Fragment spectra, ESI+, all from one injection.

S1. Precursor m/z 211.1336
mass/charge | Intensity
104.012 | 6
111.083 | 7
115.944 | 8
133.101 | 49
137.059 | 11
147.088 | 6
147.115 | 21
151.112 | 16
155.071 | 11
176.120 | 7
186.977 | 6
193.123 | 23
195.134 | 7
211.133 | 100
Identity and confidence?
The ion is C12H19O3+. RT = 2.3 min.
Fragment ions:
- 133.101: C10H13+ (loss of C2H6O3)
- 137.059: C8H9O2+ (loss of C4H10O)
- 151.112: C10H15O+ (loss of C2H4O2)
- 155.071: C8H11O3+ (loss of C4H8)
- 193.123: C12H17O2+ (loss of H2O)
- 211.133: precursor
Possible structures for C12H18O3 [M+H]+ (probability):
- Jasmonic acid, CCC=CCC1C(=O)CCC1CC(=O)O 26%
- 2-(2-but-2-enyl-3-methyl-4-oxocyclopentyl)acetic acid, CC=CCC1C(CC(=O)O)CC(=O)C1C 4%
- none of these 70%

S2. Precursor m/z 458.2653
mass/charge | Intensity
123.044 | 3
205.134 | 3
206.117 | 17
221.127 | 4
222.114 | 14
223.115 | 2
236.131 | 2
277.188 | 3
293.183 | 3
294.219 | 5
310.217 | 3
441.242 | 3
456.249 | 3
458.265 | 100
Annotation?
C25H36N3O5+; most likely C25H35N3O5 as [M+H]+. No structure assigned. RT = 2.4 min.
Fragment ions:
- 123.044: C7H7O2+
- 205.134: C12H17N2O+
- 206.117: C12H16NO2+
- 221.127: C12H17N2O2+
- 294.219: C16H28N3O2+
- 310.217: C21H28NO+
- 441.242: C25H33N2O5+ (loss of NH3)
- 458.265: precursor

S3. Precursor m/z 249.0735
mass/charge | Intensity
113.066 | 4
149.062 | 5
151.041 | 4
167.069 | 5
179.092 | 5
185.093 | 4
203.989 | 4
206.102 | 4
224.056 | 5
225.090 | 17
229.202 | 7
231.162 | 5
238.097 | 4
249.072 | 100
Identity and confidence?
Unknown. RT = 2.5 min

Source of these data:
Species: Homo sapiens
MS platform: impact
Study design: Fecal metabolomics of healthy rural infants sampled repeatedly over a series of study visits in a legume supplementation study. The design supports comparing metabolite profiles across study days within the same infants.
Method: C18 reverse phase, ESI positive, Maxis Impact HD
Extract: ethanol-water (9:1)
Time: day 18
Clinical group: healthy
Material: feces
Study: Malawi Legume Study
